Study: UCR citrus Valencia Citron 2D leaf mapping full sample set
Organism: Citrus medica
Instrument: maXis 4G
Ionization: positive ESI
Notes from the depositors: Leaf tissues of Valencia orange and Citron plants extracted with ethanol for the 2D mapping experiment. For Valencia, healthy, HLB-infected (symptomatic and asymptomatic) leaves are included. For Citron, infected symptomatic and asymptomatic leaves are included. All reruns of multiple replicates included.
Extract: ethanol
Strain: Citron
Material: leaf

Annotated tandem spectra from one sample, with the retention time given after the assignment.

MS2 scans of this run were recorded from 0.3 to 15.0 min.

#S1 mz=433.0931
173.0642 5
174.0326 8
202.0252 60
216.9920 5
217.0504 100 C12H9O4+
218.0540 17
220.0571 4
223.0643 4
333.0838 3
352.0405 4
Annotation: Ion C24H17O8+, likely [2M+H]+ of C12H8O4; structure open. This ion alone may not settle the call. RT 4.4 min.

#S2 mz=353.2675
95.0840 17 C7H11+
131.0867 14
149.1322 14 C11H17+
163.1488 16 C12H19+ (loss of C9H18O4)
173.1319 19 C13H17+ (loss of C8H20O4)
243.2103 22 C18H27+ (loss of C3H10O4)
261.2209 100 C18H29O+ (loss of C3H8O3)
262.2248 19
335.2567 31 C21H35O3+ (loss of H2O)
353.2702 55 C21H37O4+ precursor
Annotation: Ion formula C21H37O4+; adduct and structure open. RT 6.9 min.

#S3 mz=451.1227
121.0280 93 C7H5O2+
163.0377 51 C9H7O3+
195.0248 43
279.0507 44 C13H11O7+ (loss of C8H12O4)
297.0605 78 C13H13O8+ (loss of C8H10O3)
313.0695 75 C17H13O6+ (loss of C4H10O5)
331.0785 45 C17H15O7+ (loss of C4H8O4)
397.0993 40
415.0995 36 C21H19O9+ (loss of 2 H2O)
433.1105 100 C21H21O10+ (loss of H2O)
Annotation: Ion C21H23O11+, likely [M+H]+ of C21H22O11; structure open. RT 1.9 min.
Candidates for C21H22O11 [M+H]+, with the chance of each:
- 6C-glucosyl-2-hydroxynaringenin, O=C(CC(=O)c1c(O)cc(O)c(C2OC(CO)C(O)C(O)C2O)c1O)c1ccc(O)cc1 0.41
- O=C1CC(O)(c2ccc(O)cc2)Oc2c1c(O)cc(O)c2C1OC(CO)C(O)C(O)C1O 0.08
- not listed 0.51

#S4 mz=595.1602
224.0123 17
241.9301 6
309.0763 100
310.0807 7
311.0756 11 C14H15O8+
431.1482 7
456.1385 9
510.2808 9
564.8167 8
592.3041 7
Annotation: Ion formula C32H28NaO10+; adduct and structure open. RT 4.7 min.

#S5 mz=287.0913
84.9598 12
157.0192 15
173.0275 11
177.0286 14
199.0222 11
201.0169 34
203.0318 100 C11H7O4+ (loss of C5H8O)
205.0412 10
269.0810 18 C16H13O4+ (loss of H2O)
270.0745 10
Annotation: Ion C16H15O5+, likely [M+H]+ of C16H14O5; structure open. Class: Coumarins and derivatives. RT 4.6 min.
Candidates, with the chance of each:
- HY-N3480, C=C(C)C(O)COc1c2occc2cc2ccc(=O)oc12 as [M+H]+ 0.09
- Heraclenol, CC(C)(O)C(O)COc1c2occc2cc2ccc(=O)oc12 as [M+H-H2O]+ 0.07
- Pabulenol, C=C(C)C(O)COc1c2ccoc2cc2oc(=O)ccc12 as [M+H]+ 0.05
- not listed 0.79

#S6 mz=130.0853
84.0446 4 C4H6NO+ (loss of C2H6O)
84.0808 40 C5H10N+ (loss of CH2O2)
86.0986 4
92.0168 5
115.0160 6
116.0025 2
130.0856 100 C6H12NO2+ precursor
Annotation: Ion C6H12NO2+, likely [M+H]+ of C6H11NO2; structure open. RT 0.3 min.
Candidates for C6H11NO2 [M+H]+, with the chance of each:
- Pipecolic acid, O=C(O)C1CCCCN1 0.19
- N-Methyl-L-proline, CN1CCCC1C(=O)O 0.05
- cycloleucine, NC1(C(=O)O)CCCC1 0.03
- not listed 0.73

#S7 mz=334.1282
160.0179 8
175.0397 11 C10H7O3+ (loss of C7H13NO3)
203.0340 14 C11H7O4+ (loss of C6H13NO2)
215.0351 9
231.0277 100 C12H7O5+ (loss of C5H13NO)
233.0434 49 C12H9O5+ (loss of C5H11NO)
234.0499 9
299.0860 9
317.1001 7 C17H17O6+ (loss of NH3)
318.1047 7
Annotation: [M+NH4]+ of C17H16O6. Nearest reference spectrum Byakangelicol, c12ccc(=O)oc1c(OCC1OC1(C)C)c1occc1c2OC; the fit is partial, so an isomer is as likely. The spectrum does not separate it from Apaensin (C=C(C)C(O)COc1c2ccoc2c(OC)c2oc(=O)ccc12). RT 5.1 min.

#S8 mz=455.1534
97.0283 7 C5H5O2+
119.0453 12
127.0364 6
129.0173 6 C5H5O4+
147.0437 100 C9H7O2+
148.0452 15
165.0505 14
255.0636 12
395.0955 43 C18H19O10+ (loss of C3H8O)
396.1035 11
Annotation: Ion C21H27O11+, likely [M+H]+ of C21H26O11; structure open. RT 3.1 min.

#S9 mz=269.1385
107.0842 57 C8H11+ (loss of C6H10O5)
135.0792 68 C9H11O+ (loss of C5H10O4)
163.0748 100 C10H11O2+ (loss of C4H10O3)
167.1050 21 C10H15O2+ (loss of C4H6O3)
181.1220 95 C11H17O2+ (loss of C3H4O3)
182.1268 14
191.1039 18
195.0990 21
209.1168 64 C12H17O3+ (loss of C2H4O2)
241.1436 28 C13H21O4+ (loss of CO)
Annotation: Ion formula C14H21O5+; adduct and structure open. RT 5.7 min.
